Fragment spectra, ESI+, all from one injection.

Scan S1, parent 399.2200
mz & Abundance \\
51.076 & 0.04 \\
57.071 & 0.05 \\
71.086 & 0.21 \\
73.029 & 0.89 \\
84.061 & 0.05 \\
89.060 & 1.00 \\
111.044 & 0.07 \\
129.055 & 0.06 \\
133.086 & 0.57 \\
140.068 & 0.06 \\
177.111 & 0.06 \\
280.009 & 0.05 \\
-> C17H35O10+; most likely C17H34O10 as [M+H]+. No structure assigned. Retention time: 8 s.
Fragment ions: 57.071 = C4H9+; 71.086 = C5H11+; 73.029 = C3H5O2+; 89.060 = C4H9O2+; 111.044 = C6H7O2+; 129.055 = C6H9O3+; 133.086 = C6H13O3+; 177.111 = C8H17O4+
Candidates for C17H34O10 [M+H]+, with the chance of each: O=COCCOCCOCCOCCOCCOCCOCCOCCO (in silico) 0.17; O=C(O)CCOCCOCCOCCOCCOCCOCCOCCO 0.15; not listed 0.68

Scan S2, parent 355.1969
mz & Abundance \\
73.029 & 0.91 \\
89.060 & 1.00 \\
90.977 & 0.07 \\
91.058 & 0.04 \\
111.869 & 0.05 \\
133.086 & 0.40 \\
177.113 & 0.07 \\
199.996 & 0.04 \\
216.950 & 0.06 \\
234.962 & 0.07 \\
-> C15H31O9+; most likely C15H30O9 as [M+H]+. No structure assigned. Likely class: Carboxylic acids and derivatives. Retention time: 14 s.
Fragment ions: 73.029 = C3H5O2+; 89.060 = C4H9O2+; 133.086 = C6H13O3+; 177.113 = C8H17O4+
Candidates for C15H30O9 [M+H]+, with the chance of each: O=COCCOCCOCCOCCOCCOCCOCCO (in silico) 0.22; not listed 0.78

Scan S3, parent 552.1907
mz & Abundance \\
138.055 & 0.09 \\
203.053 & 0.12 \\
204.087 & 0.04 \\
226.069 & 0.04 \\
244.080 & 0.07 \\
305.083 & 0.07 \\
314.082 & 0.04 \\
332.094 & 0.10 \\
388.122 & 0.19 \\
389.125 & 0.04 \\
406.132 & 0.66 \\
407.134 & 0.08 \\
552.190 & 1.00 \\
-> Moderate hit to Glycan H-Trisaccharide, CC(=O)NC1C(O)OC(CO)C(OC2OC(CO)C(O)C(O)C2OC2OC(C)C(O)C(O)C2O)C1O; C20H35NO15 as [M+Na]+. The formula is firmer than the structure. Alternative with the same formula: Glycan Le-X Trisaccharide (CC(=O)NC1C(O)OC(CO)C(OC2OC(CO)C(O)C(O)C2O)C1OC1OC(C)C(O)C(O)C1O). Belongs to Organic oxygen compounds / Organooxygen compounds. Retention time: 19 s.
Fragment ions: 203.053 = C6H12NaO6+; 226.069 = C8H13NNaO5+; 305.083 = C10H18NaO9+; 388.122 = C14H23NNaO10+; 406.132 = C14H25NNaO11+; 552.190 = precursor

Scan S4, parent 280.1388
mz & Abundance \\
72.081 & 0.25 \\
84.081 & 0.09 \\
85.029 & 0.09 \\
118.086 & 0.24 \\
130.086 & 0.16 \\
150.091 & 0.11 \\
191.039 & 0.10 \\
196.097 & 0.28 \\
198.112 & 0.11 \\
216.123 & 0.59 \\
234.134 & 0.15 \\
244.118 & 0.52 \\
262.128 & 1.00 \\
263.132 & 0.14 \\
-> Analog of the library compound (CC(C)(C)C(N)C(=O)OCC(=O)C(O)C(O)C(O)CO); mass difference -14.0157, -CH2. Ion C11H22NO7+, neutral C11H21NO7. Treat the relationship as a lead only. Retention time: 19 s.
Fragment ions: 72.081 = C4H10N+; 84.081 = C5H10N+; 85.029 = C4H5O2+; 118.086 = C5H12NO2+; 130.086 = C6H12NO2+; 150.091 = C9H12NO+; 196.097 = C10H14NO3+ loss of CH8O4; 198.112 = C10H16NO3+ loss of CH6O4; 216.123 = C10H18NO4+ loss of CH2O2 + H2O; 234.134 = C10H20NO5+ loss of CH2O2; 244.118 = C11H18NO5+ loss of 2 H2O; 262.128 = C11H20NO6+ loss of H2O

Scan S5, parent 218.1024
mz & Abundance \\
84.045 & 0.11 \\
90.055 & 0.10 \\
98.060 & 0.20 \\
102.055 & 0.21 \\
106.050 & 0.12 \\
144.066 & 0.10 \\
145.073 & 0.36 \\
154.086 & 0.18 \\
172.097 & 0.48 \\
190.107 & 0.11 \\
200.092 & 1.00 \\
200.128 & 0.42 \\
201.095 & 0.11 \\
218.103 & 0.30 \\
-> Composition C9H16NO5+; not identified further. Likely class: Carboxylic acids and derivatives. Retention time: 20 s.
Fragment ions: 84.045 = C4H6NO+; 90.055 = C3H8NO2+; 98.060 = C5H8NO+; 102.055 = C4H8NO2+; 106.050 = C3H8NO3+; 144.066 = C6H10NO3+ loss of C3H6O2; 154.086 = C8H12NO2+ loss of CH2O2 + H2O; 172.097 = C8H14NO3+ loss of CH2O2; 190.107 = C8H16NO4+ loss of CO; 200.092 = C9H14NO4+ loss of H2O; 218.103 = precursor
Candidates, with the chance of each: CC(C(=O)O)N1CC(O)C(O)C(O)C1CO as [M+H-H2O]+ 0.07; O=C(O)C1CCC(O)C2C(O)C(O)CN12 as [M+H]+ 0.06; not listed 0.87

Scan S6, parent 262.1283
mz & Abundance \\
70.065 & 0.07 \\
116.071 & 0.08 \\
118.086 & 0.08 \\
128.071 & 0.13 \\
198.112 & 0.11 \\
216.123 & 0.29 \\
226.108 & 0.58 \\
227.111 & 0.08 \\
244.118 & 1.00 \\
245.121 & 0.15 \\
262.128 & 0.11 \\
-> Composition C11H20NO6+; not identified further. Co-elutes with S4, which gives this ion as a fragment: possibly formed in the source. Retention time: 21 s.
Fragment ions: 70.065 = C4H8N+; 116.071 = C5H10NO2+; 118.086 = C5H12NO2+; 128.071 = C6H10NO2+; 198.112 = C10H16NO3+ loss of CH2O2 + H2O; 216.123 = C10H18NO4+ loss of CH2O2; 226.108 = C11H16NO4+ loss of 2 H2O; 244.118 = C11H18NO5+ loss of H2O; 262.128 = precursor

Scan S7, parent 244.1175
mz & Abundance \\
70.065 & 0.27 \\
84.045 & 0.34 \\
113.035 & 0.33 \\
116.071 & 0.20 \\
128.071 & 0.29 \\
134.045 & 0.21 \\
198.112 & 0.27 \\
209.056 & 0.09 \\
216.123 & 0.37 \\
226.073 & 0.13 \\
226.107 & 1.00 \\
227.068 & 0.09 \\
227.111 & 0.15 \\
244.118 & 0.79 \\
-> Composition C11H18NO5+; not identified further. Retention time: 21 s.
Fragment ions: 70.065 = C4H8N+; 84.045 = C4H6NO+; 116.071 = C5H10NO2+; 128.071 = C6H10NO2+; 134.045 = C4H8NO4+; 198.112 = C10H16NO3+ loss of CH2O2; 216.123 = C10H18NO4+ loss of CO; 226.107 = C11H16NO4+ loss of H2O; 244.118 = precursor

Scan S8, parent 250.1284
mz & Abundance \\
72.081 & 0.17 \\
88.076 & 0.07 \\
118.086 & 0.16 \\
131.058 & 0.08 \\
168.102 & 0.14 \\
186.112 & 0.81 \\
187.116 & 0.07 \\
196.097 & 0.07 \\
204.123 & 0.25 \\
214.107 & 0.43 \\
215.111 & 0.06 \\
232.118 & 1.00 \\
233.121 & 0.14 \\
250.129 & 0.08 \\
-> C10H20NO6+; most likely C10H19NO6 as [M+H]+. No structure assigned. Likely class: Carboxylic acids and derivatives. Retention time: 22 s.
Fragment ions: 72.081 = C4H10N+; 88.076 = C4H10NO+; 118.086 = C5H12NO2+; 168.102 = C9H14NO2+ loss of CH6O4; 186.112 = C9H16NO3+ loss of CH2O2 + H2O; 196.097 = C10H14NO3+ loss of 3 H2O; 204.123 = C9H18NO4+ loss of CH2O2; 214.107 = C10H16NO4+ loss of 2 H2O; 232.118 = C10H18NO5+ loss of H2O; 250.129 = precursor
Candidates for C10H19NO6 [M+H]+, with the chance of each: CC(C)C(NCC1(O)OCC(O)C1O)C(=O)O (in silico) 0.14; CC(C)C(NCC(=O)C(O)C(O)CO)C(=O)O 0.13; O=C(O)CCCCNCC1(O)OCC(O)C1O 0.04; not listed 0.69

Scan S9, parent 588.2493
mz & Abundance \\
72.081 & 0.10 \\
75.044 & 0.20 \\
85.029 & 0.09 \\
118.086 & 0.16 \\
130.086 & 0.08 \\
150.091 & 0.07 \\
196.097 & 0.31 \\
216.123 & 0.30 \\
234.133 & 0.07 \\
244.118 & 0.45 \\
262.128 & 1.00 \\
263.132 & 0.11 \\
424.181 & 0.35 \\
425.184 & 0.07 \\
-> C23H42NO16+; most likely C23H41NO16 as [M+H]+. No structure assigned. Retention time: 22 s.
Fragment ions: 72.081 = C4H10N+; 75.044 = C3H7O2+; 85.029 = C4H5O2+; 118.086 = C5H12NO2+; 130.086 = C6H12NO2+; 150.091 = C9H12NO+; 196.097 = C10H14NO3+; 216.123 = C10H18NO4+; 234.133 = C10H20NO5+; 244.118 = C11H18NO5+; 262.128 = C11H20NO6+; 424.181 = C17H30NO11+

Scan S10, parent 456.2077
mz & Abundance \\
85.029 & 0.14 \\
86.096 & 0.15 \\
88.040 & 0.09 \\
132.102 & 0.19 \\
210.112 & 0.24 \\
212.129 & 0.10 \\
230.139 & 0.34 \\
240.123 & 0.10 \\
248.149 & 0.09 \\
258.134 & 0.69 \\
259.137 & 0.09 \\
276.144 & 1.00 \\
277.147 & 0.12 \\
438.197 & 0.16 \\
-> C18H34NO12+; most likely C18H33NO12 as [M+H]+. No structure assigned. Retention time: 25 s.
Fragment ions: 85.029 = C4H5O2+; 86.096 = C5H12N+; 88.040 = C3H6NO2+; 132.102 = C6H14NO2+; 210.112 = C11H16NO3+; 212.129 = C11H18NO3+; 230.139 = C11H20NO4+; 240.123 = C12H18NO4+; 248.149 = C11H22NO5+; 258.134 = C12H20NO5+; 276.144 = C12H22NO6+; 438.197 = C18H32NO11+ loss of H2O
Candidates for C18H33NO12 [M+H]+, with the chance of each: CC(C)CC(NCC1(O)OCC(O)C(OC2OC(CO)C(O)C(O)C2O)C1O)C(=O)O 0.23; CC(C)CC(NCC1(O)OC(CO)C(OC2OC(CO)C(O)C(O)C2O)C1O)C(=O)O 0.13; not listed 0.64

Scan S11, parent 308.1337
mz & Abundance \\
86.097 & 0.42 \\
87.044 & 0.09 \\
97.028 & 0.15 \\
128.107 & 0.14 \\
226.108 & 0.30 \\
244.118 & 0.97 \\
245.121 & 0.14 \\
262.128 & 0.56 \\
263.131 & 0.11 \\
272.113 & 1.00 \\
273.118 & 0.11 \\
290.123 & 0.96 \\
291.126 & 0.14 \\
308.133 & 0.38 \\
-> C12H22NO8+; most likely C12H21NO8 as [M+H]+. No structure assigned. Likely class: Carboxylic acids and derivatives. Retention time: 27 s.
Fragment ions: 86.097 = C5H12N+; 87.044 = C4H7O2+; 97.028 = C5H5O2+; 128.107 = C7H14NO+; 226.108 = C11H16NO4+ loss of CH6O4; 244.118 = C11H18NO5+ loss of CH2O2 + H2O; 262.128 = C11H20NO6+ loss of CH2O2; 272.113 = C12H18NO6+ loss of 2 H2O; 290.123 = C12H20NO7+ loss of H2O; 308.133 = precursor
Candidates for C12H21NO8 [M+H]+, with the chance of each: CC(C)CC(NC(=O)C1OC(O)C(O)C(O)C1O)C(=O)O (in silico) 0.10; not listed 0.90

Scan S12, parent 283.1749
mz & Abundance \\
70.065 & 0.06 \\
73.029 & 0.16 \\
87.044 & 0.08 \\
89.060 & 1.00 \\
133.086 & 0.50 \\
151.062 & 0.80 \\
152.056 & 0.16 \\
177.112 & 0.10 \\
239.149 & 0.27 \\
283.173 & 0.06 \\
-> Composition C12H27O7+; not identified further. Likely class: Organooxygen compounds. Retention time: 28 s.
Fragment ions: 73.029 = C3H5O2+; 87.044 = C4H7O2+; 89.060 = C4H9O2+; 133.086 = C6H13O3+; 177.112 = C8H17O4+; 239.149 = C10H23O6+ loss of C2H4O; 283.173 = precursor

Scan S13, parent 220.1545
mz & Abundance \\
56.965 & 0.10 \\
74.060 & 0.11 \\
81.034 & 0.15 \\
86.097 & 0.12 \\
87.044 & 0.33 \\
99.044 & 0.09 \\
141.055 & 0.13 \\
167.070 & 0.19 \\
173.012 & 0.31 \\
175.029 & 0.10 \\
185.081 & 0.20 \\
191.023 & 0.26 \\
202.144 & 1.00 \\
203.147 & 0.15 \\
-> C10H22NO4+; most likely C10H21NO4 as [M+H]+. No structure assigned. Retention time: 30 s.
Fragment ions: 74.060 = C3H8NO+; 81.034 = C5H5O+; 86.097 = C5H12N+; 87.044 = C4H7O2+; 99.044 = C5H7O2+; 202.144 = C10H20NO3+ loss of H2O

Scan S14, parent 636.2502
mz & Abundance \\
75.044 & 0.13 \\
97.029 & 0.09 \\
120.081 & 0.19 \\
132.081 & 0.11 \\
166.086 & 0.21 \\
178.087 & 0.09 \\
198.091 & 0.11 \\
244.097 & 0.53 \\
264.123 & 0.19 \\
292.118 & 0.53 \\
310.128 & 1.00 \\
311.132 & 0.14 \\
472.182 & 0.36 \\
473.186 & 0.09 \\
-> C27H42NO16+; most likely C27H41NO16 as [M+H]+. No structure assigned. Likely class: Organooxygen compounds. Retention time: 31 s.
Fragment ions: 75.044 = C3H7O2+; 97.029 = C5H5O2+; 120.081 = C8H10N+; 132.081 = C9H10N+; 166.086 = C9H12NO2+; 178.087 = C10H12NO2+; 198.091 = C13H12NO+; 244.097 = C14H14NO3+; 264.123 = C14H18NO4+; 292.118 = C15H18NO5+; 310.128 = C15H20NO6+; 472.182 = C21H30NO11+

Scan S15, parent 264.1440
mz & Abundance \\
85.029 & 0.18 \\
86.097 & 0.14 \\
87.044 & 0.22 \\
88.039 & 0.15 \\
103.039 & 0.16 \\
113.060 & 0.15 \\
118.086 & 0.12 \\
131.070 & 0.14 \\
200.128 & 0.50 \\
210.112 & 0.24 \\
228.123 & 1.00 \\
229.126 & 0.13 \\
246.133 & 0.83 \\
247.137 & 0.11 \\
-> C11H22NO6+; most likely C11H21NO6 as [M+H]+. No structure assigned. Retention time: 32 s.
Fragment ions: 85.029 = C4H5O2+; 86.097 = C5H12N+; 87.044 = C4H7O2+; 88.039 = C3H6NO2+; 103.039 = C4H7O3+; 113.060 = C6H9O2+; 118.086 = C5H12NO2+; 131.070 = C6H11O3+; 200.128 = C10H18NO3+ loss of CH2O2 + H2O; 210.112 = C11H16NO3+ loss of 3 H2O; 228.123 = C11H18NO4+ loss of 2 H2O; 246.133 = C11H20NO5+ loss of H2O

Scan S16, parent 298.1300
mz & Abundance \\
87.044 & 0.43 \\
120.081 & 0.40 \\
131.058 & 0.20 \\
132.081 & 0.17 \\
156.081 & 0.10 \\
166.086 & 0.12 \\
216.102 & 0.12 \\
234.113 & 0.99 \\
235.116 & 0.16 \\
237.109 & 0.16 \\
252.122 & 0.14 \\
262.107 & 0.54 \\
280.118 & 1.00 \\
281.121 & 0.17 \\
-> C14H20NO6+; most likely C14H19NO6 as [M+H]+. No structure assigned. Likely class: Carboxylic acids and derivatives. Retention time: 36 s.
Fragment ions: 87.044 = C4H7O2+; 120.081 = C8H10N+; 132.081 = C9H10N+; 156.081 = C11H10N+; 166.086 = C9H12NO2+; 216.102 = C13H14NO2+ loss of CH6O4; 234.113 = C13H16NO3+ loss of CH2O2 + H2O; 252.122 = C13H18NO4+ loss of CH2O2; 262.107 = C14H16NO4+ loss of 2 H2O; 280.118 = C14H18NO5+ loss of H2O
Candidates for C14H19NO6 [M+H]+, with the chance of each: O=C(O)C(Cc1ccccc1)NCC1(O)OCC(O)C1O 0.24; O=C(O)C(Cc1ccccc1)NCC(=O)C(O)C(O)CO 0.19; not listed 0.57

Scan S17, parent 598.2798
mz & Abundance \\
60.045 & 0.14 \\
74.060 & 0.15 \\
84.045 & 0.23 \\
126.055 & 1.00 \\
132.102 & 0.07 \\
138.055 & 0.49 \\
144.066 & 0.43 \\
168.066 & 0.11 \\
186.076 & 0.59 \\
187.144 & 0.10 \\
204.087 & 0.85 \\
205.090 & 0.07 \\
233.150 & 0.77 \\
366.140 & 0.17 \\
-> C24H44N3O14+; most likely C24H43N3O14 as [M+H]+. No structure assigned. Likely class: Organooxygen compounds. Retention time: 36 s.
Fragment ions: 60.045 = C2H6NO+; 74.060 = C3H8NO+; 84.045 = C4H6NO+; 126.055 = C6H8NO2+; 132.102 = C6H14NO2+; 138.055 = C7H8NO2+; 144.066 = C6H10NO3+; 168.066 = C8H10NO3+; 186.076 = C8H12NO4+; 187.144 = C9H19N2O2+; 204.087 = C8H14NO5+; 233.150 = C10H21N2O4+; 366.140 = C14H24NO10+
Candidates for C24H43N3O14 [M+H]+, with the chance of each: CCC(C)C(NC(=O)C(N)C(C)OC1OC(CO)C(O)C(OC2OC(CO)C(O)C(O)C2O)C1NC(C)=O)C(=O)O (in silico) 0.08; CC(=O)NC1C(OC(C)C(N)C(=O)NC(CC(C)C)C(=O)O)OC(CO)C(O)C1OC1OC(CO)C(O)C(O)C1O (in silico) 0.04; not listed 0.88

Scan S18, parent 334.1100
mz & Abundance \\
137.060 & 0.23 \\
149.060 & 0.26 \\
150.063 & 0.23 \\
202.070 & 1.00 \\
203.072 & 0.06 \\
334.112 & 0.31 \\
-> C12H17N5NaO5+; most likely C12H17N5O5 as [M+Na]+. No structure assigned. Likely class: Purine nucleosides. Retention time: 38 s.
Fragment ions: 137.060 = C8H9O2+; 149.060 = C9H9O2+; 150.063 = C5H9N3NaO+; 202.070 = C7H9N5NaO+; 334.112 = precursor
Candidates for C12H17N5O5 [M+Na]+, with the chance of each: N2,N2-Dimethylguanosine, CN(C)c1nc2c(ncn2C2OC(CO)C(O)C2O)c(=O)[nH]1 0.30; CCNc1nc2c(ncn2C2OC(CO)C(O)C2O)c(=O)[nH]1 0.04; not listed 0.66

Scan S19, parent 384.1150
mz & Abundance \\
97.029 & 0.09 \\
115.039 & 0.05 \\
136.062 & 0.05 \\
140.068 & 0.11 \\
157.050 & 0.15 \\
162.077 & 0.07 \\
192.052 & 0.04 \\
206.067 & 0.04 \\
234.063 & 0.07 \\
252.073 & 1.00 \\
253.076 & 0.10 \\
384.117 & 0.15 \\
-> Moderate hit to S-N6-succinyladenosine, O=C(O)CC(Nc1ncnc2c1ncn2C1OC(CO)C(O)C1O)C(=O)O; C14H17N5O8 as [M+H]+. The formula is firmer than the structure. Class: Nucleosides, nucleotides, and analogues / Purine nucleosides. Retention time: 40 s.
Fragment ions: 136.062 = C5H6N5+; 252.073 = C9H10N5O4+; 384.117 = precursor

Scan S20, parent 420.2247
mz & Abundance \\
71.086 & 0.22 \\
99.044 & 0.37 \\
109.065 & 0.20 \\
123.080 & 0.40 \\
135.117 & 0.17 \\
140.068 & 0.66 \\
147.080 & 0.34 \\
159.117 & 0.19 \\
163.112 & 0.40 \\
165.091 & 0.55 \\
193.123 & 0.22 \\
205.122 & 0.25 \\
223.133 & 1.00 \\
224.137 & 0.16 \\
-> C19H34NO9+; most likely C19H30O9 as [M+NH4]+. No structure assigned. Retention time: 43 s.
Fragment ions: 71.086 = C5H11+; 99.044 = C5H7O2+; 109.065 = C7H9O+; 123.080 = C8H11O+; 135.117 = C10H15+; 147.080 = C10H11O+; 159.117 = C12H15+; 163.112 = C11H15O+; 165.091 = C10H13O2+; 193.123 = C12H17O2+; 205.122 = C13H17O2+; 223.133 = C13H19O3+

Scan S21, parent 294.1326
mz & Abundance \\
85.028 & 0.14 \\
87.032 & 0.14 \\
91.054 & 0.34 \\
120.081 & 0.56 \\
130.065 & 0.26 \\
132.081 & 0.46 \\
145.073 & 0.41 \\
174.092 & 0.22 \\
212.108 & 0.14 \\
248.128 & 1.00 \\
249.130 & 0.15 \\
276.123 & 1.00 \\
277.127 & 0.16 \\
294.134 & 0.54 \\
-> Composition C15H20NO5+; not identified further. Retention time: 55 s.
Fragment ions: 85.028 = C4H5O2+; 91.054 = C7H7+; 120.081 = C8H10N+; 130.065 = C9H8N+; 132.081 = C9H10N+; 174.092 = C11H12NO+; 212.108 = C14H14NO+ loss of CH6O4; 248.128 = C14H18NO3+ loss of CH2O2; 276.123 = C15H18NO4+ loss of H2O; 294.134 = precursor

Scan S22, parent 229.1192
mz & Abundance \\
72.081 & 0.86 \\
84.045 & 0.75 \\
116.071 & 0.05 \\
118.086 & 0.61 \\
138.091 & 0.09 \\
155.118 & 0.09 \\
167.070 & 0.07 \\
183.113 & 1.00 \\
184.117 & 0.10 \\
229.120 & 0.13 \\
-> Composition C10H17N2O4+; not identified further. Likely class: Carboxylic acids and derivatives. Retention time: 60 s.
Fragment ions: 72.081 = C4H10N+; 84.045 = C4H6NO+; 116.071 = C5H10NO2+; 118.086 = C5H12NO2+; 138.091 = C8H12NO+ loss of C2H5NO3; 155.118 = C8H15N2O+ loss of C2H2O3; 167.070 = C9H11O3+ loss of CH6N2O; 183.113 = C9H15N2O2+ loss of CH2O2; 229.120 = precursor
Candidates for C10H16N2O4 [M+H]+, with the chance of each: Pyroglutamylvaline, CC(C)C(NC(=O)C1CCC(=O)N1)C(=O)O 0.29; 3-(3,6-dioxo-5-propan-2-ylpiperazin-2-yl)propanoic acid, CC(C)C1NC(=O)C(CCC(=O)O)NC1=O 0.07; not listed 0.64

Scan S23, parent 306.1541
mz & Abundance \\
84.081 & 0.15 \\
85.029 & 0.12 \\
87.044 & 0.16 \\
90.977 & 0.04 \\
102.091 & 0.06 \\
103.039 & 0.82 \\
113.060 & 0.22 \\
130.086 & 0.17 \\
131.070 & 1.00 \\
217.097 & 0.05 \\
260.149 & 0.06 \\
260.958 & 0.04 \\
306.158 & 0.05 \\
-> Ion formula probably C13H24NO7+. Retention time: 72 s.
Fragment ions: 84.081 = C5H10N+; 85.029 = C4H5O2+; 87.044 = C4H7O2+; 102.091 = C5H12NO+; 103.039 = C4H7O3+; 113.060 = C6H9O2+; 130.086 = C6H12NO2+; 131.070 = C6H11O3+; 260.149 = C12H22NO5+ loss of CH2O2; 306.158 = precursor

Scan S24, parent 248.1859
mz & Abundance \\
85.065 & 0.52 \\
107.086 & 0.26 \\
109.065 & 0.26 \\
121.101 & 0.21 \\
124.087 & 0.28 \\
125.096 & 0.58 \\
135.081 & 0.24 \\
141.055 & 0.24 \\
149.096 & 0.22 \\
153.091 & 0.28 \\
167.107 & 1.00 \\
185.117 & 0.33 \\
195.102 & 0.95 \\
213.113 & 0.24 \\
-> C12H26NO4+; most likely C12H22O4 as [M+NH4]+. No structure assigned. Retention time: 81 s.
Fragment ions: 85.065 = C5H9O+; 107.086 = C8H11+; 109.065 = C7H9O+; 121.101 = C9H13+; 125.096 = C8H13O+; 135.081 = C9H11O+; 149.096 = C10H13O+ loss of C2H13NO3; 153.091 = C9H13O2+ loss of C3H13NO2; 167.107 = C10H15O2+ loss of C2H11NO2; 185.117 = C10H17O3+ loss of C2H9NO

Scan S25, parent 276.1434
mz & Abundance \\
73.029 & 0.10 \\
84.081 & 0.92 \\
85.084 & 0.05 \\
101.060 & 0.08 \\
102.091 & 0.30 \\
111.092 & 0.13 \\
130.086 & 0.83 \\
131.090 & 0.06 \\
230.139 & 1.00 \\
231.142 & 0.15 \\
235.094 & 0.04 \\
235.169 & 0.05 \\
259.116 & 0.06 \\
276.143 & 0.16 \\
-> C12H22NO6+; most likely C12H21NO6 as [M+H]+. No structure assigned. Likely class: Carboxylic acids and derivatives. Retention time: 86 s.
Fragment ions: 73.029 = C3H5O2+; 84.081 = C5H10N+; 101.060 = C5H9O2+; 102.091 = C5H12NO+; 130.086 = C6H12NO2+; 230.139 = C11H20NO4+ loss of CH2O2; 259.116 = C12H19O6+ loss of NH3; 276.143 = precursor

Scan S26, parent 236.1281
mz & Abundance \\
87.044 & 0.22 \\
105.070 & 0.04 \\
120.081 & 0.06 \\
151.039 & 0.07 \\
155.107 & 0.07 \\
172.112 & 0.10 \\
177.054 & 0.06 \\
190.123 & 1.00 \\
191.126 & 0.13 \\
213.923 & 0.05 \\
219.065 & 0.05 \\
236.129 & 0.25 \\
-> C13H18NO3+; most likely C13H17NO3 as [M+H]+. No structure assigned. Retention time: 86 s.
Fragment ions: 87.044 = C4H7O2+; 105.070 = C8H9+; 120.081 = C8H10N+; 151.039 = C8H7O3+ loss of C5H11N; 155.107 = C9H15O2+ loss of C4H3NO; 172.112 = C12H14N+ loss of CH2O2 + H2O; 177.054 = C10H9O3+ loss of C3H9N; 190.123 = C12H16NO+ loss of CH2O2; 236.129 = precursor
Candidates for C13H17NO3 [M+H]+, with the chance of each: 2-(4-oxobutylamino)-3-phenylpropanoic acid, O=CCCCNC(Cc1ccccc1)C(=O)O 0.07; CC(=O)C(C)NC(Cc1ccccc1)C(=O)O (in silico) 0.05; not listed 0.88

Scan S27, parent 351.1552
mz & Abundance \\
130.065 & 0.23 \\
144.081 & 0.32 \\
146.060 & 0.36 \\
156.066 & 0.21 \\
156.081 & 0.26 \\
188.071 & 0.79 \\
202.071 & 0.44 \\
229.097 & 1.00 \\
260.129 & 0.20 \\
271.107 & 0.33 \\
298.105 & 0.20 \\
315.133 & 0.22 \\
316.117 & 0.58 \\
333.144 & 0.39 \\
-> C17H23N2O6+; most likely C17H22N2O6 as [M+H]+. No structure assigned. Retention time: 89 s.
Fragment ions: 130.065 = C9H8N+; 144.081 = C10H10N+; 146.060 = C9H8NO+; 156.066 = C7H10NO3+; 156.081 = C11H10N+; 188.071 = C11H10NO2+; 202.071 = C8H12NO5+; 229.097 = C13H13N2O2+; 260.129 = C15H18NO3+ loss of C2H5NO3; 271.107 = C15H15N2O3+ loss of C2H8O3; 315.133 = C17H19N2O4+ loss of 2 H2O; 316.117 = C17H18NO5+ loss of H2O + NH3; 333.144 = C17H21N2O5+ loss of H2O

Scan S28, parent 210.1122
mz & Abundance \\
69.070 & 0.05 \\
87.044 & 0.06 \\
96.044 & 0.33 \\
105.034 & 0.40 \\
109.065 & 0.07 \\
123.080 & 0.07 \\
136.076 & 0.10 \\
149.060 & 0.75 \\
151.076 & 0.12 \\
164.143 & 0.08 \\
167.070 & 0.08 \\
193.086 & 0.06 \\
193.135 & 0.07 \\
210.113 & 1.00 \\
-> Composition C11H16NO3+; not identified further. Retention time: 89 s.
Fragment ions: 69.070 = C5H9+; 87.044 = C4H7O2+; 96.044 = C5H6NO+; 105.034 = C7H5O+; 109.065 = C7H9O+; 123.080 = C8H11O+ loss of C3H5NO2; 136.076 = C8H10NO+ loss of C3H6O2; 149.060 = C9H9O2+ loss of C2H7NO; 151.076 = C9H11O2+ loss of C2H5NO; 167.070 = C9H11O3+ loss of C2H5N; 193.086 = C11H13O3+ loss of NH3; 210.113 = precursor
Candidates for C11H15NO3 [M+H]+, with the chance of each: N,N-bis(2-hydroxyethyl)benzamide, O=C(c1ccccc1)N(CCO)CCO 0.21; not listed 0.79

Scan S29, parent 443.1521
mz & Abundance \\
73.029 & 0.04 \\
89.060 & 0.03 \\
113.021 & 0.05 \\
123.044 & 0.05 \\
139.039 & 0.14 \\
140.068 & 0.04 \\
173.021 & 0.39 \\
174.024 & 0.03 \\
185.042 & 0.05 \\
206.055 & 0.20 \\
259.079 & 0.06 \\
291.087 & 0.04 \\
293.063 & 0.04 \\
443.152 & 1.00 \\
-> C18H28NaO11+; most likely C18H28O11 as [M+Na]+. No structure assigned. Retention time: 90 s.
Fragment ions: 73.029 = C3H5O2+; 89.060 = C4H9O2+; 113.021 = C3H6NaO3+; 123.044 = C7H7O2+; 139.039 = C7H7O3+; 173.021 = C8H6NaO3+; 185.042 = C6H10NaO5+; 206.055 = C9H11NaO4+•; 259.079 = C9H16NaO7+; 291.087 = C15H15O6+; 293.063 = C12H14NaO7+; 443.152 = precursor

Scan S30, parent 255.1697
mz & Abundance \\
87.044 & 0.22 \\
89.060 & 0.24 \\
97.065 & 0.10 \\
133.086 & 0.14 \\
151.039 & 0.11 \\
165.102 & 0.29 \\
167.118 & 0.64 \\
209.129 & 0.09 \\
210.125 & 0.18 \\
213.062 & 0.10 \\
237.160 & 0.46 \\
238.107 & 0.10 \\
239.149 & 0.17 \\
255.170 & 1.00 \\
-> Ion formula probably C13H23N2O3+. Retention time: 90 s.
Fragment ions: 87.044 = C4H7O2+; 97.065 = C6H9O+; 165.102 = C9H13N2O+ loss of C4H10O2; 167.118 = C9H15N2O+ loss of C4H8O2; 209.129 = C11H17N2O2+ loss of C2H6O; 210.125 = C12H18O3+•; 237.160 = C13H21N2O2+ loss of H2O; 255.170 = precursor

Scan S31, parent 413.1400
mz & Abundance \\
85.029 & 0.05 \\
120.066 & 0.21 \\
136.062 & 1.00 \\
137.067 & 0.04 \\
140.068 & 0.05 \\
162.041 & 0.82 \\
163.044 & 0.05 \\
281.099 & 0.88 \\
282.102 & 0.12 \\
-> [M+H]+ of N6-Threonylcarbamoyladenosine (C15H20N6O8); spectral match. CC(O)C(NC(=O)Nc1ncnc2c1ncn2C1OC(CO)C(O)C1O)C(=O)O. Belongs to Purine nucleosides. Retention time: 96 s.
Fragment ions: 85.029 = C4H5O2+; 120.066 = C4H10NO3+ (*NC(C(=O)O)C(C)O); 136.062 = C5H6N5+ protonated adenine; 162.041 = C6H4N5O+; 281.099 = C10H13N6O4+ (*n1cnc2c(NC(=O)NC(C(=O)O)C(C)O)ncnc21)

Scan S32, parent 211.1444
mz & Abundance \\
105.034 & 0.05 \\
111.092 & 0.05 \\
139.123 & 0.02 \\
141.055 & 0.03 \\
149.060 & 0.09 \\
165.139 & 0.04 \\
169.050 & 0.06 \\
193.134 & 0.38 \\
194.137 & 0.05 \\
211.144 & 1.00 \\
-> C11H19N2O2+; most likely C11H18N2O2 as [M+H]+. No structure assigned. Retention time: 97 s.
Fragment ions: 105.034 = C7H5O+; 111.092 = C6H11N2+; 139.123 = C8H15N2+ loss of C3H4O2; 165.139 = C10H17N2+ loss of CH2O2; 193.134 = C11H17N2O+ loss of H2O; 211.144 = precursor
Candidates for C11H18N2O2 [M+H]+, with the chance of each: 8-(1H-imidazol-5-yl)octanoic acid, O=C(O)CCCCCCCc1cnc[nH]1 0.21; not listed 0.79

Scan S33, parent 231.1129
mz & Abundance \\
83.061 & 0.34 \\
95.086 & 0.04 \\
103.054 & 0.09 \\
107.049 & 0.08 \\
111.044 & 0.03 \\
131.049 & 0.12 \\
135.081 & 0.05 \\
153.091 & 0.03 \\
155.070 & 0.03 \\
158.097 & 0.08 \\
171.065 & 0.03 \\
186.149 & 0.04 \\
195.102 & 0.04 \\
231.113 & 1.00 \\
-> C13H15N2O2+; most likely C13H14N2O2 as [M+H]+. No structure assigned. Retention time: 98 s.
Fragment ions: 83.061 = C4H7N2+; 95.086 = C7H11+; 103.054 = C8H7+; 107.049 = C7H7O+; 111.044 = C6H7O2+; 131.049 = C9H7O+; 135.081 = C9H11O+ loss of C4H4N2O; 153.091 = C9H13O2+ loss of C4H2N2; 158.097 = C11H12N+ loss of C2H3NO2; 231.113 = precursor
Candidates for C13H14N2O2 [M+H]+, with the chance of each: 2-(4-methylimidazol-1-yl)-3-phenylpropanoic acid, Cc1cn(C(Cc2ccccc2)C(=O)O)cn1 0.13; 2-(2-methylimidazol-1-yl)-3-phenylpropanoic acid, Cc1nccn1C(Cc1ccccc1)C(=O)O 0.07; 2-(5-methylimidazol-1-yl)-3-phenylpropanoic acid, Cc1cncn1C(Cc1ccccc1)C(=O)O 0.05; not listed 0.75

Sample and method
Sample origin: Homo sapiens
Mass spectrometer: Q Exactive
This injection: time: day 5; method: C18 reverse phase, positive ESI, Q Exactive; extract: ethanol-water (9:1); material: feces
